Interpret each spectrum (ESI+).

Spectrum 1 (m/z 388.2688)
LARGE [10-100%]: [111.044 [C6H7O2+],121.101 [C9H13+],167.107 [C10H15O2+],201.164 [C15H21+ loss of C5H17NO6],225.164 [C17H21+ loss of C3H17NO6],243.174 [C17H23O+ loss of C3H15NO5],261.185 [C17H25O2+ loss of C3H13NO4],275.201 [C18H27O2+ loss of C2H11NO4],289.180 [C18H25O3+ loss of C2H13NO3],307.190 [C18H27O4+ loss of C2H11NO2],339.217 [C19H31O5+ loss of CH7NO]]
SMALL [0-10%]: [81.070 [C6H9+],93.070 [C7H9+],95.086 [C7H11+],107.086 [C8H11+],109.102 [C8H13+],115.039,119.086,133.101 [C10H13+],147.117,149.096,165.091,179.107 [C11H15O2+],193.122,195.102 [C11H15O3+ loss of C9H23NO3],199.148 [C15H19+ loss of C5H19NO6],213.112 [C11H17O4+ loss of C9H21NO2],215.180,216.138,216.151,263.200,279.196 [C17H27O3+ loss of C3H11NO3],293.211,303.195,321.206 [C19H29O4+ loss of CH9NO2],325.200]
Result: The ion is C20H38NO6+. It comes off at 9.3 min.

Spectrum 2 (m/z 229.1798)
LARGE [10-100%]: [69.071 [C5H9+ loss of C8H16O3],73.065 [C4H9O+ loss of C9H16O2],95.086 [C7H11+ loss of C6H14O3],109.102 [C8H13+ loss of C5H12O3],151.148 [C11H19+ loss of C2H6O3],169.159 [C11H21O+ loss of C2H4O2],215.164 [C12H23O3+ loss of CH2]]
SMALL [0-10%]: [57.071 [C4H9+ loss of C9H16O3],81.070 [C6H9+ loss of C7H16O3],83.086 [C6H11+ loss of C7H14O3],97.102 [C7H13+ loss of C6H12O3],111.117 [C8H15+ loss of C5H10O3],119.086,123.117,133.101 [C10H13+ loss of C3H12O3],137.096,147.117 [C11H15+ loss of C2H10O3],151.112,165.046,165.127,169.101,173.096,179.107,183.117,187.112,188.062,201.091,201.127,211.112,215.128]
Result: Likely formula C13H24O3 ([M+H]+, ion C13H25O3+). It comes off at 9.1 min.

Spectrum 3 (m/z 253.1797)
LARGE [10-100%]: [109.065 [C7H9O+ loss of C8H16O2],123.081 [C8H11O+ loss of C7H14O2],175.148 [C13H19+ loss of C2H6O3],193.159 [C13H21O+ loss of C2H4O2],221.153 [C14H21O2+ loss of CH4O],225.185 [C14H25O2+ loss of CO],235.169 [C15H23O2+ loss of H2O],253.180 [precursor]]
SMALL [0-10%]: [57.034 [C3H5O+ loss of C12H20O2],67.055 [C5H7+ loss of C10H18O3],69.071 [C5H9+ loss of C10H16O3],71.050 [C4H7O+ loss of C11H18O2],81.070 [C6H9+ loss of C9H16O3],83.086 [C6H11+ loss of C9H14O3],85.065 [C5H9O+ loss of C10H16O2],91.055 [C7H7+ loss of C8H18O3],93.070 [C7H9+ loss of C8H16O3],95.050 [C6H7O+ loss of C9H18O2],95.086 [C7H11+ loss of C8H14O3],107.086 [C8H11+ loss of C7H14O3],109.102 [C8H13+ loss of C7H12O3],111.081 [C7H11O+ loss of C8H14O2],119.086 [C9H11+ loss of C6H14O3],121.101 [C9H13+ loss of C6H12O3],133.101 [C10H13+ loss of C5H12O3],135.117 [C10H15+ loss of C5H10O3],137.096 [C9H13O+ loss of C6H12O2],147.117 [C11H15+ loss of C4H10O3],161.132 [C12H17+ loss of C3H8O3],179.106 [C11H15O2+ loss of C4H10O],179.143 [C12H19O+ loss of C3H6O2],189.164 [C14H21+ loss of CH2O2 + H2O],193.122 [C12H17O2+ loss of C3H8O],203.143 [C14H19O+ loss of CH6O2],207.174 [C14H23O+ loss of CH2O2],216.837]
Result: The ion is C15H25O3+. It comes off at 9.3 min.

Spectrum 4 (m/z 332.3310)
LARGE [10-100%]: [91.055 [C7H7+],240.268 [C16H34N+ loss of C7H8],332.331 [precursor]]
SMALL [0-10%]: [58.066 [C3H8N+],81.070 [C6H9+],95.086 [C7H11+],107.086 [C8H11+],109.101 [C8H13+],121.101,135.117 [C10H15+ loss of C13H27N],191.179 [C14H23+ loss of C9H19N],201.164,219.174,237.185,247.169,250.252 [C17H32N+ loss of C6H10],251.201,265.179,283.190,297.206,314.277]
Result: [M]+ of C23H42N: Benzyl-dimethyl-tetradecylammonium, CCCCCCCCCCCCCC[N+](C)(C)Cc1ccccc1, or an isomer much like it. It comes off at 9.2 min.
Structure candidates for C23H42N [M]+, most likely first: 0.46 Benzyl-dimethyl-tetradecylammonium, CCCCCCCCCCCCCC[N+](C)(C)Cc1ccccc1; 0.54 other

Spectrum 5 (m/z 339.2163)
LARGE [10-100%]: [81.070 [C6H9+],95.086 [C7H11+],107.086 [C8H11+],109.102 [C8H13+],111.044 [C6H7O2+],115.039 [C5H7O3+],119.086 [C9H11+],121.101 [C9H13+],123.081 [C8H11O+],131.086 [C10H11+],133.101 [C10H13+],137.096 [C9H13O+],145.101 [C11H13+ loss of C8H18O5],147.117 [C11H15+ loss of C8H16O5],149.096 [C10H13O+ loss of C9H18O4],167.107 [C10H15O2+ loss of C9H16O3],193.123 [C12H17O2+ loss of C7H14O3],211.148 [C16H19+ loss of C3H12O5],218.255,218.268,229.159 [C16H21O+ loss of C3H10O4],243.174 [C17H23O+ loss of C2H8O4],247.133,247.169 [C16H23O2+ loss of C3H8O3],257.154 [C17H21O2+ loss of C2H10O3],261.185 [C17H25O2+ loss of C2H6O3],263.201 [C17H27O2+ loss of C2H4O3],271.169 [C18H23O2+ loss of CH8O3],275.128,275.164 [C17H23O3+ loss of C2H8O2],279.157,279.195,289.180 [C18H25O3+ loss of CH6O2],307.153,307.190 [C18H27O4+ loss of CH4O],339.212]
Result: The ion is C19H31O5+. It comes off at 9.3 min.

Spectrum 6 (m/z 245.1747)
LARGE [10-100%]: [69.071 [C5H9+ loss of C8H16O4],81.070 [C6H9+ loss of C7H16O4],83.086 [C6H11+ loss of C7H14O4],93.070 [C7H9+ loss of C6H16O4],97.065 [C6H9O+ loss of C7H16O3],107.086 [C8H11+ loss of C5H14O4],149.133 [C11H17+ loss of C2H8O4],159.117 [C12H15+ loss of CH10O4],167.143 [C11H19O+ loss of C2H6O3],177.127 [C12H17O+ loss of CH8O3],245.175 [precursor]]
SMALL [0-10%]: [55.055 [C4H7+ loss of C9H18O4],57.071 [C4H9+ loss of C9H16O4],67.055 [C5H7+ loss of C8H18O4],71.050 [C4H7O+ loss of C9H18O3],95.086 [C7H11+ loss of C6H14O4],97.102 [C7H13+ loss of C6H12O4],109.101 [C8H13+ loss of C5H12O4],111.081 [C7H11O+ loss of C6H14O3],121.101 [C9H13+ loss of C4H12O4],123.117 [C9H15+ loss of C4H10O4],125.096 [C8H13O+ loss of C5H12O3],133.101 [C10H13+ loss of C3H12O4],135.117 [C10H15+ loss of C3H10O4],157.101,171.117,185.096,185.132,195.138 [C12H19O2+ loss of CH6O2],199.148,199.169 [C12H23O2+ loss of CH2O2],213.148 [C12H21O3+ loss of CH4O],216.914,216.927,217.122,231.159 [C12H23O4+ loss of CH2]]
Result: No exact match. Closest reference: Dodecanedioic acid, O=C(O)CCCCCCCCCCC(=O)O ([M+H]+ 231.1591), shifted by +14.0157 (+CH2). (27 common, 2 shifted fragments) So [M+H]+ of C13H24O4. Reads as one more CH2 (methylated form or homolog). The scaffold is a hypothesis. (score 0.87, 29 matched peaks). It comes off at 9.2 min.

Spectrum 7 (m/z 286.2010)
LARGE [10-100%]: [195.138 [C12H19O2+ loss of C3H9NO2],254.183,269.175 [C15H25O4+ loss of NH3]]
SMALL [0-10%]: [109.101,135.081 [C9H11O+ loss of C6H17NO3],137.096,139.075,149.133,151.148,175.148,191.143,193.159 [C13H21O+ loss of C2H7NO3],220.935,220.951,220.963,236.173,237.149 [C14H21O3+ loss of CH7NO]]
Result: The ion is C15H28NO4+. It comes off at 9.3 min.

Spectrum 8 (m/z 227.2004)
LARGE [10-100%]: [55.055 [C4H7+ loss of C10H20O2],57.071 [C4H9+ loss of C10H18O2],67.055 [C5H7+ loss of C9H20O2],69.071 [C5H9+ loss of C9H18O2],81.070 [C6H9+ loss of C8H18O2],83.086 [C6H11+ loss of C8H16O2],85.065 [C5H9O+ loss of C9H18O],93.070 [C7H9+ loss of C7H18O2],95.086 [C7H11+ loss of C7H16O2],97.065 [C6H9O+ loss of C8H18O],97.102 [C7H13+ loss of C7H14O2],99.081 [C6H11O+ loss of C8H16O],107.086 [C8H11+ loss of C6H16O2],109.102 [C8H13+ loss of C6H14O2],111.081 [C7H11O+ loss of C7H16O],111.117 [C8H15+ loss of C6H12O2],121.101 [C9H13+ loss of C5H14O2],123.117 [C9H15+ loss of C5H12O2],125.096 [C8H13O+ loss of C6H14O],135.117,139.112 [C9H15O+ loss of C5H12O],149.096,149.133 [C11H17+ loss of C3H10O2],151.148 [C11H19+ loss of C3H8O2],153.127 [C10H17O+ loss of C4H10O],167.106,167.143 [C11H19O+ loss of C3H8O],177.128,186.185,191.179 [C14H23+ loss of 2 H2O],195.102,195.138,199.112,209.154,220.933,227.201 [precursor]]
Result: Likely formula C14H26O2 ([M+H]+, ion C14H27O2+). It comes off at 9.2 min.

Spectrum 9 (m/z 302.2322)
LARGE [10-100%]: [225.185 [C14H25O2+ loss of C2H7NO2],235.169 [C15H23O2+ loss of CH9NO2],253.180 [C15H25O3+ loss of CH7NO]]
SMALL [0-10%]: [135.117,189.164 [C14H21+ loss of C2H11NO4],216.983,267.196 [C16H27O3+ loss of H2O + NH3]]
Result: The ion is C16H32NO4+. It comes off at 9.3 min.

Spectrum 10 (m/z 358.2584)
LARGE [10-100%]: [95.086 [C7H11+],115.039 [C5H7O3+],153.091 [C9H13O2+],186.149 [C10H20NO2+ loss of C9H16O3],220.019,220.033,249.185 [C16H25O2+ loss of C3H11NO3],263.201 [C17H27O2+ loss of C2H9NO3],291.195 [C18H27O3+ loss of CH9NO2],294.178,295.191 [C17H27O4+ loss of C2H9NO],309.169,309.206,317.098,323.222 [C19H31O4+ loss of H2O + NH3],326.232 [C18H32NO4+ loss of CH4O]]
SMALL [0-10%]: [57.071 [C4H9+],81.070 [C6H9+],95.050 [C6H7O+],107.086 [C8H11+],109.065 [C7H9O+],109.102 [C8H13+],115.076 [C6H11O2+],121.101 [C9H13+],151.112 [C10H15O+],165.091 [C10H13O2+ loss of C9H23NO3],179.107 [C11H15O2+ loss of C8H21NO3],207.101,209.154 [C13H21O2+ loss of C6H15NO3],211.134 [C12H19O3+ loss of C7H17NO2],260.186 [C13H26NO4+ loss of C6H10O],273.184 [C18H25O2+ loss of CH11NO3],277.143,317.173,341.232 [C19H33O5+ loss of NH3],358.257 [precursor]]
Result: Likely formula C19H32O5 ([M+NH4]+, ion C19H36NO5+). It comes off at 9.1 min.

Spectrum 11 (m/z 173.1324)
LARGE [10-100%]: [131.086 [C10H11+ loss of C3H6],150.014,173.133 [precursor]]
SMALL [0-10%]: [67.055,71.050,81.070 [C6H9+ loss of C7H8],91.055 [C7H7+ loss of C6H10],93.070 [C7H9+ loss of C6H8],95.086 [C7H11+ loss of C6H6],105.070 [C8H9+ loss of C5H8],109.101,113.060,117.070 [C9H9+ loss of C4H8],119.086 [C9H11+ loss of C4H6],122.019,132.004,145.035,145.101 [C11H13+ loss of C2H4]]
Result: The ion is C13H17+. It comes off at 9.1 min.

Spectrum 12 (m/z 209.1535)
LARGE [10-100%]: [69.071 [C5H9+ loss of C8H12O2],99.044 [C5H7O2+ loss of C8H14],111.117 [C8H15+ loss of C5H6O2],209.154 [precursor]]
SMALL [0-10%]: [85.029,95.086,97.065,107.086,149.132 [C11H17+ loss of C2H4O2],167.143,191.143 [C13H19O+ loss of H2O]]
Result: The ion is C13H21O2+. It comes off at 9.3 min.

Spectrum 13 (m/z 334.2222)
LARGE [10-100%]: [69.071 [C5H9+],83.086 [C6H11+],97.065 [C6H9O+],97.102 [C7H13+],111.081 [C7H11O+],115.076 [C6H11O2+],125.060 [C7H9O2+],125.096 [C8H13O+],129.091 [C7H13O2+],143.070 [C7H11O3+ loss of C9H21NO3],143.107 [C8H15O2+ loss of C8H17NO4],157.086 [C8H13O3+ loss of C8H19NO3],157.122 [C9H17O2+ loss of C7H15NO4],161.081 [C7H13O4+ loss of C9H19NO2],165.055 [C9H9O3+ loss of C7H23NO3],166.058,175.096 [C8H15O4+ loss of C8H17NO2],189.112 [C9H17O4+ loss of C7H15NO2],218.039,293.172,302.175,303.179]
SMALL [0-10%]: [55.055 [C4H7+],81.070 [C6H9+],95.086 [C7H11+],107.086 [C8H11+],109.102 [C8H13+],111.044 [C6H7O2+],119.086 [C9H11+],193.122,225.148 [C13H21O3+ loss of C3H11NO3],235.169 [C15H23O2+ loss of CH9NO4],257.153,284.164,316.197,317.194]
Result: Likely formula C16H28O6 ([M+NH4]+, ion C16H32NO6+). It comes off at 9.3 min.

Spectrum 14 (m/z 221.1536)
LARGE [10-100%]: [161.132 [C12H17+ loss of C2H4O2],163.039,175.148 [C13H19+ loss of CH2O2],221.154 [precursor]]
SMALL [0-10%]: [67.055 [C5H7+ loss of C9H14O2],79.055 [C6H7+ loss of C8H14O2],81.071 [C6H9+ loss of C8H12O2],91.055 [C7H7+ loss of C7H14O2],93.070 [C7H9+ loss of C7H12O2],95.050 [C6H7O+ loss of C8H14O],95.086 [C7H11+ loss of C7H10O2],105.070 [C8H9+ loss of C6H12O2],107.086 [C8H11+ loss of C6H10O2],109.101 [C8H13+ loss of C6H8O2],119.086 [C9H11+ loss of C5H10O2],121.101 [C9H13+ loss of C5H8O2],123.081 [C8H11O+ loss of C6H10O],133.101 [C10H13+ loss of C4H8O2],135.117 [C10H15+ loss of C4H6O2],137.096 [C9H13O+ loss of C5H8O],143.085 [C11H11+ loss of C3H10O2],147.081 [C10H11O+ loss of C4H10O],147.117 [C11H15+ loss of C3H6O2],151.075 [C9H11O2+ loss of C5H10],159.117 [C12H15+ loss of C2H6O2],161.096 [C11H13O+ loss of C3H8O],165.091 [C10H13O2+ loss of C4H8],175.112 [C12H15O+ loss of C2H6O],179.143 [C12H19O+ loss of C2H2O],185.132 [C14H17+ loss of 2 H2O],189.091,189.127 [C13H17O+ loss of CH4O],193.159 [C13H21O+ loss of CO],203.143 [C14H19O+ loss of H2O],203.180,218.248]
Result: The ion is C14H21O2+. It comes off at 9.1 min.

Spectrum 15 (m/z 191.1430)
LARGE [10-100%]: [107.086 [C8H11+ loss of C5H8O],131.086 [C10H11+ loss of C3H8O],147.117 [C11H15+ loss of C2H4O],173.132 [C13H17+ loss of H2O],191.143 [precursor]]
SMALL [0-10%]: [79.055 [C6H7+ loss of C7H12O],81.070 [C6H9+ loss of C7H10O],91.055 [C7H7+ loss of C6H12O],93.070 [C7H9+ loss of C6H10O],95.086 [C7H11+ loss of C6H8O],97.065 [C6H9O+ loss of C7H10],105.070 [C8H9+ loss of C5H10O],109.065 [C7H9O+ loss of C6H10],109.102,117.070 [C9H9+ loss of C4H10O],119.086 [C9H11+ loss of C4H8O],121.101 [C9H13+ loss of C4H6O],133.101 [C10H13+ loss of C3H6O],135.080 [C9H11O+ loss of C4H8],135.117 [C10H15+ loss of C3H4O],145.101 [C11H13+ loss of C2H6O],149.096,149.133 [C11H17+ loss of C2H2O],163.112,163.148 [C12H19+ loss of CO]]
Result: The ion is C13H19O+. It comes off at 9.1 min.

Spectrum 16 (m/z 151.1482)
LARGE [10-100%]: [67.055 [C5H7+ loss of C6H12],81.070 [C6H9+ loss of C5H10],95.086 [C7H11+ loss of C4H8],109.102 [C8H13+ loss of C3H6],151.148 [precursor]]
SMALL [0-10%]: [69.071 [C5H9+ loss of C6H10],87.005,110.020,123.081,123.117,133.101]
Result: The ion is C11H19+. It comes off at 9.4 min.

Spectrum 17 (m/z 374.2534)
LARGE [10-100%]: [275.164 [C17H23O3+ loss of C2H13NO3],293.174 [C17H25O4+ loss of C2H11NO2],307.190 [C18H27O4+ loss of CH9NO2]]
SMALL [0-10%]: [216.103,229.159,247.169 [C16H23O2+ loss of C3H13NO4],265.180 [C16H25O3+ loss of C3H11NO3],325.201 [C18H29O5+ loss of CH7NO],339.217 [C19H31O5+ loss of H2O + NH3]]
Result: The ion is C19H36NO6+. It comes off at 9.3 min.

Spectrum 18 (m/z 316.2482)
LARGE [10-100%]: [81.071 [C6H9+],83.086 [C6H11+],95.086 [C7H11+],97.102 [C7H13+],107.086 [C8H11+],109.102 [C8H13+],121.102 [C9H13+ loss of C8H21NO4],123.081 [C8H11O+ loss of C9H23NO3],123.117 [C9H15+ loss of C8H19NO4],125.096 [C8H13O+ loss of C9H21NO3],141.091 [C8H13O2+ loss of C9H21NO2],147.117 [C11H15+ loss of C6H19NO4],159.102 [C8H15O3+ loss of C9H19NO],171.102 [C9H15O3+ loss of C8H19NO],189.112 [C9H17O4+ loss of C8H17N],189.164 [C14H21+ loss of C3H13NO4],203.128 [C10H19O4+ loss of C7H15N],203.179 [C15H23+ loss of C2H11NO4],207.174 [C14H23O+ loss of C3H11NO3],221.190 [C15H25O+ loss of C2H9NO3],231.174 [C16H23O+ loss of CH11NO3],249.185 [C16H25O2+ loss of CH9NO2],267.195 [C16H27O3+ loss of CH7NO],275.162,281.210,284.193,299.221]
SMALL [0-10%]: [67.055 [C5H7+],93.070 [C7H9+],111.081 [C7H11O+],133.101 [C10H13+ loss of C7H21NO4],153.091 [C9H13O2+ loss of C8H21NO2],213.164 [C16H21+ loss of CH13NO4],266.183,267.159,270.185]
Result: The ion is C17H34NO4+. It comes off at 9.2 min.

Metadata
Source given for the study: environmental samples
Material: algae extract 15% in marine DOM
Method: laboratory 8
Extract: PPL solid-phase extraction
Title: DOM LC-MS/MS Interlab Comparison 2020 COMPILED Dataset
